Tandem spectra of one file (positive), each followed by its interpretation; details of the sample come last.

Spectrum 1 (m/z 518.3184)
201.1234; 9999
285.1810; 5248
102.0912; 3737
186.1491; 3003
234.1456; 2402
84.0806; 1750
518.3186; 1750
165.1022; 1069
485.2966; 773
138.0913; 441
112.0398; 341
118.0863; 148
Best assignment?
Ion C23H44N5O8+, likely [M+H]+ of C23H43N5O8; structure open. Confidence 1.00. RT 6.4 min.
Annotated peaks: 518.3186: C23H44N5O8+ (precursor); 285.1810: C14H25N2O4+; 234.1456: C9H20N3O4+; 186.1491: C10H20NO2+; 138.0913: C8H12NO+; 102.0912: C5H12NO+; 84.0806: C5H10N+
Candidates for C23H43N5O8 [M+H]+, with the chance of each: CC(C)CC(=O)N(O)CCCCCNC(=O)CCC(=O)N(O)CCCCCNC(=O)CCC(=O)NO (in silico), p=12%; CC(C)C(NC(=O)CCC(=O)N(O)CCCCCNC(=O)CCC(=O)N(O)CCCCCN)C(=O)O (in silico), p=3%; NCCCCCN(O)C(=O)CCC(=O)NCCCCCN(O)C(=O)CCC(=O)NCCCCC(=O)O (in silico), p=3%; not listed, p=82%

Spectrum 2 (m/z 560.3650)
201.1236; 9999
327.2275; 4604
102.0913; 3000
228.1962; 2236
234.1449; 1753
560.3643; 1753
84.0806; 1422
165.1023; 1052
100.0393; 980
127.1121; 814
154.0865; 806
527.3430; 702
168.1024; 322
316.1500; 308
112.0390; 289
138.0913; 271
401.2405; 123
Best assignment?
Ion C26H50N5O8+, likely [M+H]+ of C26H49N5O8; structure open. Confidence 1.00. RT 8.5 min.
Annotated peaks: 560.3643: C26H50N5O8+ (precursor); 327.2275: C17H31N2O4+; 234.1449: C9H20N3O4+; 228.1962: C13H26NO2+; 154.0865: C8H12NO2+; 127.1121: C8H15O+; 102.0913: C5H12NO+; 100.0393: C4H6NO2+; 84.0806: C5H10N+
Candidates for C26H49N5O8 [M+H]+, with the chance of each: CCCCCCCC(=O)N(O)CCCCCNC(=O)CCC(=O)N(O)CCCCCNC(=O)CCC(=O)NO (in silico), p=9%; CC(C)CCCCC(=O)N(O)CCCCCNC(=O)CCC(=O)N(O)CCCCCNC(=O)CCC(=O)NO (in silico), p=8%; not listed, p=83%

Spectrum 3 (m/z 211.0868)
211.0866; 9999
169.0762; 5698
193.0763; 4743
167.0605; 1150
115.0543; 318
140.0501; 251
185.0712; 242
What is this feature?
[M+H]+ of C13H10N2O: 1-acetyl beta carboline, CC(=O)c1nccc2c1[nH]c1ccccc12. Class: Harmala alkaloids. Confidence 0.92. RT 8.7 min.
Annotated peaks: 211.0866: C13H11N2O+ (precursor); 193.0763: C13H9N2+; 185.0712: C11H9N2O+; 169.0762: C11H9N2+; 167.0605: C11H7N2+; 140.0501: C10H6N+; 115.0543: C9H7+
Candidates for C13H10N2O [M+H]+, with the chance of each: 1-acetyl beta carboline, CC(=O)c1nccc2c1[nH]c1ccccc12, p=92%; not listed, p=8%

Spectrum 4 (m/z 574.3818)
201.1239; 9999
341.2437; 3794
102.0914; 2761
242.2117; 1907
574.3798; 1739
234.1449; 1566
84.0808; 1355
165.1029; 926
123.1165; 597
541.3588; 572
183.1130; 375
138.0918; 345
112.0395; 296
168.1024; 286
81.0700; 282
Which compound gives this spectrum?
Ion C27H52N5O8+, likely [M+H]+ of C27H51N5O8; structure open. Confidence 0.99. RT 9.1 min.
Annotated peaks: 574.3798: C27H52N5O8+ (precursor); 341.2437: C18H33N2O4+; 242.2117: C14H28NO2+; 234.1449: C9H20N3O4+; 123.1165: C9H15+; 102.0914: C5H12NO+; 84.0808: C5H10N+
Candidates for C27H51N5O8 [M+H]+, with the chance of each: CCC(C)CCCCC(=O)N(O)CCCCCNC(=O)CCC(=O)N(O)CCCCCNC(=O)CCC(=O)NO (in silico), p=9%; CC(C)CCCCCC(=O)N(O)CCCCCNC(=O)CCC(=O)N(O)CCCCCNC(=O)CCC(=O)NO (in silico), p=6%; not listed, p=85%

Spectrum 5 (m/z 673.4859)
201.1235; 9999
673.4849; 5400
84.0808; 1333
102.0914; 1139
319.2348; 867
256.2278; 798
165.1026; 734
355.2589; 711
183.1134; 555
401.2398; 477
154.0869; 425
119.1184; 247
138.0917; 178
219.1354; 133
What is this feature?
Ion C33H65N6O8+, likely [M+H]+ of C33H64N6O8; structure open. Confidence 0.93. RT 9.4 min.
Annotated peaks: 673.4849: C33H65N6O8+ (precursor); 401.2398: C18H33N4O6+; 319.2348: C14H31N4O4+; 256.2278: C15H30NO2+; 183.1134: C9H15N2O2+; 154.0869: C8H12NO2+; 102.0914: C5H12NO+; 84.0808: C5H10N+
Candidates for C33H64N6O8 [M+H]+, with the chance of each: CCCCCCCCCC(=O)N(O)CCCCCNC(=O)CCC(=O)N(O)CCCCCNC(=O)CCC(=O)N(O)CCCCCN (in silico), p=10%; CC(C)CCCCCCC(=O)N(O)CCCCCNC(=O)CCC(=O)N(O)CCCCCNC(=O)CCC(=O)N(O)CCCCCN (in silico), p=9%; not listed, p=81%

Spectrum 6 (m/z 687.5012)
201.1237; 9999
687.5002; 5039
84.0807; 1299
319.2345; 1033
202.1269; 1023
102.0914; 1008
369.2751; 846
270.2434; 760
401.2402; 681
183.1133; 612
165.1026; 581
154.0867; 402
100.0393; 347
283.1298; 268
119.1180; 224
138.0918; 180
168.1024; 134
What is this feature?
Ion C34H67N6O8+, likely [M+H]+ of C34H66N6O8; structure open. Confidence 0.97. RT 9.8 min.
Annotated peaks: 687.5002: C34H67N6O8+ (precursor); 401.2402: C18H33N4O6+; 319.2345: C14H31N4O4+; 270.2434: C16H32NO2+; 183.1133: C9H15N2O2+; 154.0867: C8H12NO2+; 102.0914: C5H12NO+; 84.0807: C5H10N+
Candidates for C34H66N6O8 [M+H]+, with the chance of each: CC(C)CCCCCCCC(=O)N(O)CCCCCNC(=O)CCC(=O)N(O)CCCCCNC(=O)CCC(=O)N(O)CCCCCN (in silico), p=14%; CCCCCCCCCCC(=O)N(O)CCCCCNC(=O)CCC(=O)N(O)CCCCCNC(=O)CCC(=O)N(O)CCCCCN (in silico), p=8%; not listed, p=78%

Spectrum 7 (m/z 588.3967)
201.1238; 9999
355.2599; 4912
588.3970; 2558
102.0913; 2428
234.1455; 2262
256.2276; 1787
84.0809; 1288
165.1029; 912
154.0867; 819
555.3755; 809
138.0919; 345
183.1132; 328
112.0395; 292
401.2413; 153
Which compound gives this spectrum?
Ion C28H54N5O8+, likely [M+H]+ of C28H53N5O8; structure open. Class: Fatty Acyls. Confidence 0.97. RT 9.9 min.
Annotated peaks: 588.3970: C28H54N5O8+ (precursor); 355.2599: C19H35N2O4+; 256.2276: C15H30NO2+; 234.1455: C9H20N3O4+; 154.0867: C8H12NO2+; 102.0913: C5H12NO+; 84.0809: C5H10N+
Candidates for C28H53N5O8 [M+H]+, with the chance of each: CCCCCCCCCC(=O)N(O)CCCCCNC(=O)CCC(=O)N(O)CCCCCNC(=O)CCC(=O)NO (in silico), p=13%; CC(=O)N(O)CCCCCNC(=O)CCC(=O)N(O)CCCCCNC(=O)CCC(=O)N(O)CCCCCC(C)C, p=5%; CC(C)CCCCCCC(=O)N(O)CCCCCNC(=O)CCC(=O)N(O)CCCCCNC(=O)CCC(=O)NO (in silico), p=4%; not listed, p=78%

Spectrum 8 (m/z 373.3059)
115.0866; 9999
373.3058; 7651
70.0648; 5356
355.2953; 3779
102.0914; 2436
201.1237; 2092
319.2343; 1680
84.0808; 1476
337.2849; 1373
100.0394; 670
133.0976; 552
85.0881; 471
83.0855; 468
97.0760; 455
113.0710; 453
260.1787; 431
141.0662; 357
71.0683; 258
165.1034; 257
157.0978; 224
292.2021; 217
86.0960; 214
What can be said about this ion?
Ion formula C20H41N2O4+; adduct and structure open. Class: Carboxylic acids and derivatives. Confidence 1.00. RT 10.1 min.
Annotated peaks: 373.3058: C20H41N2O4+ (precursor); 355.2953: C20H39N2O3+; 337.2849: C20H37N2O2+; 133.0976: C5H13N2O2+; 115.0866: C5H11N2O+; 113.0710: C5H9N2O+; 102.0914: C5H12NO+; 100.0394: C4H6NO2+; 97.0760: C5H9N2+; 84.0808: C5H10N+; 83.0855: C6H11+; 70.0648: C4H8N+

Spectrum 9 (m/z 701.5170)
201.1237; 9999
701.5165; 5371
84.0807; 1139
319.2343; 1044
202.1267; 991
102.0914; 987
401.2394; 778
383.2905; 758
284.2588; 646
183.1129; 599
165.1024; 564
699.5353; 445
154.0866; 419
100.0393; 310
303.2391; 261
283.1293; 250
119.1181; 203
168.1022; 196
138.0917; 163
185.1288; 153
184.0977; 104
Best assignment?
Ion C35H69N6O8+, likely [M+H]+ of C35H68N6O8; structure open. Confidence 0.98. RT 10.1 min.
Annotated peaks: 701.5165: C35H69N6O8+ (precursor); 401.2394: C18H33N4O6+; 319.2343: C14H31N4O4+; 284.2588: C17H34NO2+; 183.1129: C9H15N2O2+; 154.0866: C8H12NO2+; 102.0914: C5H12NO+; 84.0807: C5H10N+
Candidates for C35H68N6O8 [M+H]+, with the chance of each: CC(C)CCCCCCCCC(=O)N(O)CCCCCNC(=O)CCC(=O)N(O)CCCCCNC(=O)CCC(=O)N(O)CCCCCN (in silico), p=12%; CCCCCCCCCCCC(=O)N(O)CCCCCNC(=O)CCC(=O)N(O)CCCCCNC(=O)CCC(=O)N(O)CCCCCN (in silico), p=7%; not listed, p=81%

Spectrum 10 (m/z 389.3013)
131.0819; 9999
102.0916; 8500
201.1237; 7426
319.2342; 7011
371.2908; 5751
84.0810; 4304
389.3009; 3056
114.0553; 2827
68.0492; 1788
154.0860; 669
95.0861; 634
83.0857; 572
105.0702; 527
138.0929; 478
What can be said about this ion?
Level 4: C20H40N2O5 | [M+H]+. RT 10.1 min.
Annotated peaks: 389.3009: C20H41N2O5+ (precursor); 371.2908: C20H39N2O4+; 154.0860: C8H12NO2+; 131.0819: C5H11N2O2+; 114.0553: C5H8NO2+; 105.0702: C8H9+; 102.0916: C5H12NO+; 95.0861: C7H11+; 84.0810: C5H10N+; 83.0857: C6H11+; 68.0492: C4H6N+

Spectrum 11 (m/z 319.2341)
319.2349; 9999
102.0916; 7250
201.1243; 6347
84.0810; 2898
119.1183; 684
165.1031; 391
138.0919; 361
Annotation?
Ion formula C14H31N4O4+; adduct and structure open. May be an in-source fragment. Confidence 0.98. RT 10.3 min.
Annotated peaks: 319.2349: C14H31N4O4+ (precursor); 138.0919: C8H12NO+; 119.1183: C5H15N2O+; 102.0916: C5H12NO+; 84.0810: C5H10N+

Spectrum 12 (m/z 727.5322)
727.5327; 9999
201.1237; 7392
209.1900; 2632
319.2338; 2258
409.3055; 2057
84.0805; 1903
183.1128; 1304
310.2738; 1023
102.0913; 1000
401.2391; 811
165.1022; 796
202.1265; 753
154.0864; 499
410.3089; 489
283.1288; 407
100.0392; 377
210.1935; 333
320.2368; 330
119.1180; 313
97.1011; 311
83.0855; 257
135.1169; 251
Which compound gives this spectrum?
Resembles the [M+H]+ spectrum of a known compound (CCCCCCCCCCCCCC(=O)N(O)CCCCCNC(=O)CCC(=O)N(O)CCCCCNC(=O)CCC(=O)N(O)CCCCCN, m/z 729.5484); the precursor differs by -H2. Likely C37H70N6O8, observed as [M+H]+. The scaffold is a hypothesis. RT 10.4 min.
Annotated peaks: 727.5327: C37H71N6O8+ (precursor); 409.3055: C23H41N2O4+; 401.2391: C18H33N4O6+; 310.2738: C19H36NO2+; 183.1128: C9H15N2O2+

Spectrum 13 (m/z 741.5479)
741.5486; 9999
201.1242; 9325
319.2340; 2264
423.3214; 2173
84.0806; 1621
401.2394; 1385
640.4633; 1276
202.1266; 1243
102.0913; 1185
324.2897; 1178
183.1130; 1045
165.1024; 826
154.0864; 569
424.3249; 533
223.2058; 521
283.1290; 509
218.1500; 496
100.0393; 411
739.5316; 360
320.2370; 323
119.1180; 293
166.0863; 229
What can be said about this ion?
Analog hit: a known compound | CCCCCCCCCCCCCC(=O)N(O)CCCCCNC(=O)CCC(=O)N(O)CCCCCNC(=O)CCC(=O)N(O)CCCCCN | [M+H]+ | delta +12.0000 | +C. That gives C38H72N6O8 ([M+H]+). Treat the relationship as a lead only. RT 10.4 min.
Annotated peaks: 741.5486: C38H73N6O8+ (precursor); 423.3214: C24H43N2O4+; 401.2394: C18H33N4O6+; 324.2897: C20H38NO2+; 183.1130: C9H15N2O2+

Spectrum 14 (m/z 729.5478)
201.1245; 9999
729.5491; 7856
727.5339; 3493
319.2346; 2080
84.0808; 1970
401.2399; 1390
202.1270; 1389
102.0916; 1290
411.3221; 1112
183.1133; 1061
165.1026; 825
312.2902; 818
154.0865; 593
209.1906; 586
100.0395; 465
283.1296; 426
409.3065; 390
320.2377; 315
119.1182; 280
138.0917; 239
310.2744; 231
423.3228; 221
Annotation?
Ion C37H73N6O8+, likely [M+H]+ of C37H72N6O8; structure open. Confidence 0.96. RT 10.5 min.
Annotated peaks: 729.5491: C37H73N6O8+ (precursor); 411.3221: C23H43N2O4+; 401.2399: C18H33N4O6+; 319.2346: C14H31N4O4+; 312.2902: C19H38NO2+; 209.1906: C14H25O+; 183.1133: C9H15N2O2+; 154.0865: C8H12NO2+; 102.0916: C5H12NO+; 100.0395: C4H6NO2+; 84.0808: C5H10N+

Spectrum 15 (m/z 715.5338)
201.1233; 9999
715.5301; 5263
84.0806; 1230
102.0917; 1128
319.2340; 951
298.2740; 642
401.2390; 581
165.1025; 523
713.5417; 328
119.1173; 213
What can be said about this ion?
Ion C36H71N6O8+, likely [M+H]+ of C36H70N6O8; structure open. Confidence 0.95. RT 10.6 min.
Annotated peaks: 715.5301: C36H71N6O8+ (precursor); 401.2390: C18H33N4O6+; 319.2340: C14H31N4O4+; 298.2740: C18H36NO2+; 102.0917: C5H12NO+; 84.0806: C5H10N+
Candidates for C36H70N6O8 [M+H]+, with the chance of each: CC(C)CCCCCCCCCC(=O)N(O)CCCCCNC(=O)CCC(=O)N(O)CCCCCNC(=O)CCC(=O)N(O)CCCCCN, p=24%; CCCCCCCCCCCCC(=O)N(O)CCCCCNC(=O)CCC(=O)N(O)CCCCCNC(=O)CCC(=O)N(O)CCCCCN, p=14%; not listed, p=62%

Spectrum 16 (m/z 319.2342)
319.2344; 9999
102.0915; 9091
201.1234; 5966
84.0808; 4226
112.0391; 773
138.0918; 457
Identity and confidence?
Ion C14H31N4O4+, likely [M+H]+ of C14H30N4O4; structure open. Confidence 0.97. RT 10.8 min.
Annotated peaks: 319.2344: C14H31N4O4+ (precursor); 138.0918: C8H12NO+; 112.0391: C5H6NO2+; 102.0915: C5H12NO+; 84.0808: C5H10N+
Candidates for C14H30N4O4 [M+H]+, with the chance of each: NCCCCCN(O)C(=O)CCC(=O)NCCCCCNO (in silico), p=14%; NCCCCCN(O)C(=O)CCC(=O)N(O)CCCCCN (in silico), p=8%; not listed, p=78%

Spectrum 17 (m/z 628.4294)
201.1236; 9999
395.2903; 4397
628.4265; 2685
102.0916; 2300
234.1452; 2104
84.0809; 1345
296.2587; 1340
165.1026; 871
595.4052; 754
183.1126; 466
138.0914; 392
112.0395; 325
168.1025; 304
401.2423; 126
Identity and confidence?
Ion C31H58N5O8+, likely [M+H]+ of C31H57N5O8; structure open. Confidence 0.93. RT 10.9 min.
Annotated peaks: 628.4265: C31H58N5O8+ (precursor); 395.2903: C22H39N2O4+; 296.2587: C18H34NO2+; 234.1452: C9H20N3O4+; 183.1126: C9H15N2O2+; 102.0916: C5H12NO+; 84.0809: C5H10N+
Candidates for C31H57N5O8 [M+H]+, with the chance of each: CC(C)CCCCCCCC=CC(=O)N(O)CCCCCNC(=O)CCC(=O)N(O)CCCCCNC(=O)CCC(=O)NO (in silico), p=13%; not listed, p=87%

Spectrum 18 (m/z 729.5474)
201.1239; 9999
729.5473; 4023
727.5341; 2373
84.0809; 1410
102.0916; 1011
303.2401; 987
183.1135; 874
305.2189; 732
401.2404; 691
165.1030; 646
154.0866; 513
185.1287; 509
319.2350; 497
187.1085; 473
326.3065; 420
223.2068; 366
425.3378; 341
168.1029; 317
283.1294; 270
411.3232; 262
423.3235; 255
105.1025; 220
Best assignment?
Ion C37H73N6O8+, likely [M+H]+ of C37H72N6O8; structure open. Confidence 0.97. RT 11.2 min.
Annotated peaks: 729.5473: C37H73N6O8+ (precursor); 401.2404: C18H33N4O6+; 326.3065: C20H40NO2+; 319.2350: C14H31N4O4+; 305.2189: C13H29N4O4+; 187.1085: C8H15N2O3+; 185.1287: C9H17N2O2+; 183.1135: C9H15N2O2+; 154.0866: C8H12NO2+; 102.0916: C5H12NO+; 84.0809: C5H10N+

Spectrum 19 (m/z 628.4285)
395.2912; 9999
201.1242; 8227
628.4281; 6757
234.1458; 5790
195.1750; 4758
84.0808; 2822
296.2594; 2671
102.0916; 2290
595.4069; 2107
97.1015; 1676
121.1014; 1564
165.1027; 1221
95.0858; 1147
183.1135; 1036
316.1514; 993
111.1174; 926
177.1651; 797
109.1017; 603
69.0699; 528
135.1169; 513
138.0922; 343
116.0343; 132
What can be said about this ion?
Ion C31H58N5O8+, likely [M+H]+ of C31H57N5O8; structure open. Class: Fatty Acyls. Confidence 0.93. RT 11.3 min.
Annotated peaks: 628.4281: C31H58N5O8+ (precursor); 395.2912: C22H39N2O4+; 296.2594: C18H34NO2+; 195.1750: C13H23O+; 183.1135: C9H15N2O2+; 135.1169: C10H15+; 121.1014: C9H13+; 111.1174: C8H15+; 109.1017: C8H13+; 102.0916: C5H12NO+; 97.1015: C7H13+; 95.0858: C7H11+; 84.0808: C5H10N+; 69.0699: C5H9+
Candidates for C31H57N5O8 [M+H]+, with the chance of each: CC(C)CCCCCCCC=CC(=O)N(O)CCCCCNC(=O)CCC(=O)N(O)CCCCCNC(=O)CCC(=O)NO (in silico), p=13%; not listed, p=87%

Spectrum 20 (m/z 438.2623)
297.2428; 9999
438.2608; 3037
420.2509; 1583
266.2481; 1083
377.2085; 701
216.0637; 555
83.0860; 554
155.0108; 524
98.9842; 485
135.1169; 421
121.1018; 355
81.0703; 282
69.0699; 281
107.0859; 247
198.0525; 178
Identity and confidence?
Lipid: LPE 15:1 (C20H40NO7P, [M+H]+). RT 11.4 min.
Annotated peaks: 438.2608: C20H41NO7P+ (precursor); 420.2509: C20H39NO6P+; 377.2085: C18H34O6P+; 297.2428: C18H33O3+; 266.2481: C17H32NO+; 216.0637: C5H15NO6P+; 155.0108: C3H8O5P+; 135.1169: C10H15+; 98.9842: H4O4P+; 83.0860: C6H11+

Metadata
Sample origin: Tenacibaculum
Acquired on: impact II
Preparation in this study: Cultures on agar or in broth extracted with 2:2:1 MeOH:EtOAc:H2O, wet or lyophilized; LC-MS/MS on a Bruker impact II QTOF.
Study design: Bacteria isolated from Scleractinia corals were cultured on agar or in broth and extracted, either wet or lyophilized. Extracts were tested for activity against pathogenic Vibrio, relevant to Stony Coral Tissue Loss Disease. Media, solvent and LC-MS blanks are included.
This injection: strain: Cn-5-34; extract: Lyophilized; medium: agar
Study: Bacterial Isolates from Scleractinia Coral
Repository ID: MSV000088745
